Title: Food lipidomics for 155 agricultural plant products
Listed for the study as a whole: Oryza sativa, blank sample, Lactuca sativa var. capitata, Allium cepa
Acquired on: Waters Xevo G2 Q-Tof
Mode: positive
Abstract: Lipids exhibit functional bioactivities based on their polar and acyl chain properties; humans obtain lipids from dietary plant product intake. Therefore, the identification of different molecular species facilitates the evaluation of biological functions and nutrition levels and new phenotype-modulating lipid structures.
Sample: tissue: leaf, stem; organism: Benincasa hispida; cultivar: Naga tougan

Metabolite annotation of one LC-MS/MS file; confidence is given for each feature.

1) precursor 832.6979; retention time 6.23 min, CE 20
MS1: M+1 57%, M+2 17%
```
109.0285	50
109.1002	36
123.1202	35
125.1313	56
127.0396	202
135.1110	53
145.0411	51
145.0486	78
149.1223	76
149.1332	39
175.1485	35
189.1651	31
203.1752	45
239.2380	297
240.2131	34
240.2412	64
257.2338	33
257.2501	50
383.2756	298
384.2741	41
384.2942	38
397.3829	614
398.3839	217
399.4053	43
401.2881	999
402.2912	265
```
Ion C51H94NO7+, likely [M+NH4]+ of C51H90O7; structure open.
Chance of each structure for C51H90O7 [M+NH4]+: CCC(CCC(C)C1CCC2C3CC=C4CC(OC5OC(COC(=O)CCCCCCCCCCCCC(C)C)C(O)C(O)C5O)CCC4(C)C3CCC12C)C(C)C: 0.06 | CCCCCCCCCCCCCCCC(=O)OC1C(OC2CCC3(C)C(=CCC4C3CCC3(C)C(C(C)CCC(CC)C(C)C)CCC43)C2)OC(CO)C(O)C1O: 0.05 | CCCCCCCCCCCCCCCC(=O)OC1C(CO)OC(OC2CCC3(C)C(=CCC4C3CCC3(C)C(C(C)CCC(CC)C(C)C)CCC43)C2)C(O)C1O: 0.04 | CCCCCCCCCCCCCCCC(=O)OCC1OC(OC2C=C3CCC4C(CCC5(C)C(C(C)CCC(CC)C(C)C)CCC45)C3(C)CC2)C(O)C(O)C1O (in silico): 0.03 | something else: 0.82
Peak formulas, by exact mass: m/z 401.2881 C22H41O6+ | m/z 397.3829 C29H49+ | m/z 384.2741 C21H38NO5+ | m/z 239.2380 C16H31O+ | m/z 145.0486 C6H9O4+ | m/z 127.0396 C6H7O3+ | m/z 109.0285 C6H5O2+

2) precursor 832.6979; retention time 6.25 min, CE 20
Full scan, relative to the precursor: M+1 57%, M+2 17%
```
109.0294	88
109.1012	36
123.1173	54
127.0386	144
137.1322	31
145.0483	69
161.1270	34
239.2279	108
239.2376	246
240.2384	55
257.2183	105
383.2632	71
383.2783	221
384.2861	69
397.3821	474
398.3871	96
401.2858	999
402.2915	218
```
Ion C51H94NO7+, likely [M+NH4]+ of C51H90O7; structure open.
Chance of each structure for C51H90O7 [M+NH4]+: CCC(CCC(C)C1CCC2C3CC=C4CC(OC5OC(COC(=O)CCCCCCCCCCCCC(C)C)C(O)C(O)C5O)CCC4(C)C3CCC12C)C(C)C: 0.06 | CCCCCCCCCCCCCCCC(=O)OC1C(OC2CCC3(C)C(=CCC4C3CCC3(C)C(C(C)CCC(CC)C(C)C)CCC43)C2)OC(CO)C(O)C1O: 0.05 | CCCCCCCCCCCCCCCC(=O)OC1C(CO)OC(OC2CCC3(C)C(=CCC4C3CCC3(C)C(C(C)CCC(CC)C(C)C)CCC43)C2)C(O)C1O: 0.04 | CCCCCCCCCCCCCCCC(=O)OCC1OC(OC2C=C3CCC4C(CCC5(C)C(C(C)CCC(CC)C(C)C)CCC45)C3(C)CC2)C(O)C(O)C1O (in silico): 0.03 | something else: 0.82
Peak formulas, by exact mass: m/z 401.2858 C29H37O+ | m/z 397.3821 C29H49+ | m/z 383.2783 C22H39O5+ | m/z 239.2376 C16H31O+ | m/z 127.0386 C6H7O3+ | m/z 123.1173 C9H15+ | m/z 109.0294 C6H5O2+

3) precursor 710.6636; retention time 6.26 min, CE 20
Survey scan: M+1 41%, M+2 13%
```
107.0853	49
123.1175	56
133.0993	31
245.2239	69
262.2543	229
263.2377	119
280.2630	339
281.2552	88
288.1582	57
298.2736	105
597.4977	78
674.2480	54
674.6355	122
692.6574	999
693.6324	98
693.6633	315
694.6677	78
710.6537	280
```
Ion formula C44H88NO5+; adduct and structure open.
Peak formulas, by exact mass: m/z 692.6574 C44H86NO4+ (loss of H2O) | m/z 298.2736 C18H36NO2+ | m/z 280.2630 C18H34NO+ | m/z 263.2377 C18H31O+ | m/z 262.2543 C18H32N+ | m/z 123.1175 C9H15+ | m/z 107.0853 C8H11+

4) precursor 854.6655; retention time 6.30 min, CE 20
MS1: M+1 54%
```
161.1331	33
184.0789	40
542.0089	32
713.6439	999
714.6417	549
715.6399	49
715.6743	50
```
Lipid: PE 44:3 (C49H92NO8P, [M+H]+).
Peak formulas, by exact mass: m/z 714.6417 C46H84NO4+ | m/z 713.6439 C47H85O4+

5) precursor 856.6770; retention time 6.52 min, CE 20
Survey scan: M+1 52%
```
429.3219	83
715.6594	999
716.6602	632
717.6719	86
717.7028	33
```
PE 44:2, C49H94NO8P, [M+H]+; phosphatidylethanolamine by its class-specific fragments. Sum composition; the individual chains are not resolved.
Peak formulas, by exact mass: m/z 717.6719 C47H89O4+ | m/z 715.6594 C47H87O4+

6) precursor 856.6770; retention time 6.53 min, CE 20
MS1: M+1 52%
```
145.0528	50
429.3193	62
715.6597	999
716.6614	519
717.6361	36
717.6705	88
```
PE 44:2, C49H94NO8P, [M+H]+; phosphatidylethanolamine by its class-specific fragments. Sum composition; the individual chains are not resolved.
Peak formulas, by exact mass: m/z 715.6597 C47H87O4+

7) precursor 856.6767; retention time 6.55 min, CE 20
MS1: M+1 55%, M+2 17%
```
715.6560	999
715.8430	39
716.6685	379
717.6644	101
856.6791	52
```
Level 3: PE 44:2 | C49H94NO8P | [M+H]+.
Peak formulas, by exact mass: m/z 856.6791 C49H95NO8P+ precursor | m/z 716.6685 C43H91NO4P+ | m/z 715.6560 C47H87O4+

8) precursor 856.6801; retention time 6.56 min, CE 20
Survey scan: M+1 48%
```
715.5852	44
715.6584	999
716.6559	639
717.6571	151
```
Lipid: PE 44:2 (C49H94NO8P, [M+H]+).
Peak formulas, by exact mass: m/z 716.6559 C46H86NO4+ | m/z 715.6584 C47H87O4+

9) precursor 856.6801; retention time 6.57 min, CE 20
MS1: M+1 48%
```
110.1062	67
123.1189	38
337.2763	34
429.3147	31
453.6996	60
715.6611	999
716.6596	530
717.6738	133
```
Level 3: PE 44:2 | C49H94NO8P | [M+H]+.
Peak formulas, by exact mass: m/z 717.6738 C47H89O4+ | m/z 715.6611 C47H87O4+

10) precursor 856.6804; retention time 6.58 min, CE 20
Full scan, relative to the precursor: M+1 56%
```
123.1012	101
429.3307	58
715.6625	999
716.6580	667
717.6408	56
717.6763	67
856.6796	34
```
Level 3: PE 44:2 | C49H94NO8P | [M+H]+.
Peak formulas, by exact mass: m/z 856.6796 C49H95NO8P+ precursor | m/z 717.6763 C47H89O4+ | m/z 717.6408 C46H85O5+ | m/z 716.6580 C46H86NO4+ | m/z 715.6625 C47H87O4+

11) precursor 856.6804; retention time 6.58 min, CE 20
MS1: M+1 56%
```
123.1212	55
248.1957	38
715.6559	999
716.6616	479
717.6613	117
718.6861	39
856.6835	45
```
phosphatidylethanolamine; PE 44:2; C49H94NO8P; [M+H]+.

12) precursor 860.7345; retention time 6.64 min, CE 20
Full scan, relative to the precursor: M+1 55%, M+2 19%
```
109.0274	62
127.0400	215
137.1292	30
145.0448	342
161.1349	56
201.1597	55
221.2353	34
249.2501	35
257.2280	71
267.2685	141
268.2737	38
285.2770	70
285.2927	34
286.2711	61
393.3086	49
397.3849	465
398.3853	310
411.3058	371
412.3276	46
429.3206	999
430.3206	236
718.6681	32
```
Ion C53H98NO7+, likely [M+NH4]+ of C53H94O7; structure open.
Chance of each structure for C53H94O7 [M+NH4]+: CCCCCCCCCCCCCCCCCC(=O)OCC1OC(OC2CCC3(C)C(=CCC4C3CCC3(C)C(C(C)CCC(CC)C(C)C)CCC43)C2)C(O)C(O)C1O: 0.24 | CCCCCCCCCCCCCCCCCC(=O)OC1C(OC2CCC3(C)C(=CCC4C3CCC3(C)C(C(C)CCC(CC)C(C)C)CCC43)C2)OC(CO)C(O)C1O (in silico): 0.04 | something else: 0.72
Peak formulas, by exact mass: m/z 429.3206 C24H45O6+ | m/z 411.3058 C31H39+ | m/z 397.3849 C29H49+ | m/z 267.2685 C18H35O+ | m/z 109.0274 C6H5O2+

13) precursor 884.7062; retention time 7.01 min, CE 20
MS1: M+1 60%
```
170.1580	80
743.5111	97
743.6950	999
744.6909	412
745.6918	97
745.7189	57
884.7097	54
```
Lipid: PE 46:2 (C51H98NO8P, [M+H]+). Only the total of carbons and double bonds is known.
Peak formulas, by exact mass: m/z 884.7097 C51H99NO8P+ precursor | m/z 743.6950 C49H91O4+

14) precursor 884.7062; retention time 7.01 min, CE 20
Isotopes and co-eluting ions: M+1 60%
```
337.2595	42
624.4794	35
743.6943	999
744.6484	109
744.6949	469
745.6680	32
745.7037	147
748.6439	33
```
phosphatidylethanolamine; PE 46:2; C51H98NO8P; [M+H]+.
Peak formulas, by exact mass: m/z 745.7037 C49H93O4+ | m/z 744.6484 C47H86NO5+ | m/z 743.6943 C49H91O4+

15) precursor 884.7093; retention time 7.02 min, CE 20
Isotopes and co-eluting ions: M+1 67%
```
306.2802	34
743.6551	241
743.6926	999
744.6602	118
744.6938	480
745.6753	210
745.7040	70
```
Level 3: PE 46:2 | C51H98NO8P | [M+H]+. Sum composition; the individual chains are not resolved.
Peak formulas, by exact mass: m/z 745.7040 C49H93O4+ | m/z 743.6926 C49H91O4+ | m/z 743.6551 C48H87O5+

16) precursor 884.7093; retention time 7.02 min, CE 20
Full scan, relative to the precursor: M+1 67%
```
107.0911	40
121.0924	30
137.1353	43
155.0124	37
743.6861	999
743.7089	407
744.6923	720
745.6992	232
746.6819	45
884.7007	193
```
[M+H]+ of PE 46:2, C51H98NO8P (rule-based lipid annotation).
Peak formulas, by exact mass: m/z 884.7007 C51H99NO8P+ precursor | m/z 746.6819 C44H93NO5P+

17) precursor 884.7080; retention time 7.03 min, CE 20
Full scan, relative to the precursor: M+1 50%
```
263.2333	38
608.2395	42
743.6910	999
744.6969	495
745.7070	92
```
PE 46:2, C51H98NO8P, [M+H]+; phosphatidylethanolamine by its class-specific fragments.
Peak formulas, by exact mass: m/z 745.7070 C49H93O4+ | m/z 743.6910 C49H91O4+

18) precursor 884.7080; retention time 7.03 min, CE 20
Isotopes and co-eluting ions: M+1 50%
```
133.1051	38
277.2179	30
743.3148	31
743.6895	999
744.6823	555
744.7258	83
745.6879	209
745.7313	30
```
Level 3: PE 46:2 | C51H98NO8P | [M+H]+.
Peak formulas, by exact mass: m/z 744.7258 C49H94NO3+ | m/z 743.6895 C49H91O4+

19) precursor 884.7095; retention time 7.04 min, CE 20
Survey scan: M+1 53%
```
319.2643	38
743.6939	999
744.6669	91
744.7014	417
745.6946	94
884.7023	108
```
PE 46:2, C51H98NO8P, [M+H]+; phosphatidylethanolamine by its class-specific fragments.
Peak formulas, by exact mass: m/z 884.7023 C51H99NO8P+ precursor | m/z 744.7014 C45H95NO4P+ | m/z 744.6669 C44H91NO5P+ | m/z 743.6939 C49H91O4+

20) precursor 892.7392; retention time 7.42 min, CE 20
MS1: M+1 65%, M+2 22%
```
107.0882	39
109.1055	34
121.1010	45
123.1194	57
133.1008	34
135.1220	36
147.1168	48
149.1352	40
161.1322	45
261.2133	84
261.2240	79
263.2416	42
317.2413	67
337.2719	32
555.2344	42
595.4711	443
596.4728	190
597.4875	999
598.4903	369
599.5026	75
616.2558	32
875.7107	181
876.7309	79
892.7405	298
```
triacylglycerol; TG 54:8; C57H94O6; [M+NH4]+.
Peak formulas, by exact mass: m/z 892.7405 C57H98NO6+ precursor | m/z 875.7107 C57H95O6+ (loss of NH3) | m/z 599.5026 C39H67O4+ | m/z 597.4875 C39H65O4+ | m/z 595.4711 C39H63O4+ | m/z 161.1322 C12H17+ | m/z 147.1168 C11H15+

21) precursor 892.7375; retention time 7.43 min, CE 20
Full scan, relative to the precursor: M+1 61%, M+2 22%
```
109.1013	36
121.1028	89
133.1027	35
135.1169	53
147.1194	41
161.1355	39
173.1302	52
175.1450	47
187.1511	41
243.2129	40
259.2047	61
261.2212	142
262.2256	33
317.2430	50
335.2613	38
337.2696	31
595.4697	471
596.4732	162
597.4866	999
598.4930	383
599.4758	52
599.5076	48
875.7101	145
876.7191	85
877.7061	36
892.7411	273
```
Lipid: TG 54:8 (C57H94O6, [M+NH4]+).
Peak formulas, by exact mass: m/z 892.7411 C57H98NO6+ precursor | m/z 875.7101 C57H95O6+ (loss of NH3) | m/z 598.4930 C39H66O4+• | m/z 597.4866 C39H65O4+ | m/z 595.4697 C39H63O4+ | m/z 261.2212 C18H29O+ | m/z 259.2047 C18H27O+ | m/z 135.1169 C10H15+

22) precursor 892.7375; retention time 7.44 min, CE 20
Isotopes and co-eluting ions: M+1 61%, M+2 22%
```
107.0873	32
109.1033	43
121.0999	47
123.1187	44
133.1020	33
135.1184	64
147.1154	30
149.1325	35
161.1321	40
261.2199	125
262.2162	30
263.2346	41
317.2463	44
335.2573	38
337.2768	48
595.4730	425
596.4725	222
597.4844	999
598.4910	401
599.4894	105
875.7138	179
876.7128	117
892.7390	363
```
triacylglycerol; TG 54:8; C57H94O6; [M+NH4]+.
Peak formulas, by exact mass: m/z 892.7390 C57H98NO6+ precursor | m/z 875.7138 C57H95O6+ (loss of NH3) | m/z 595.4730 C39H63O4+ | m/z 317.2463 C21H33O2+ | m/z 261.2199 C18H29O+ | m/z 161.1321 C12H17+
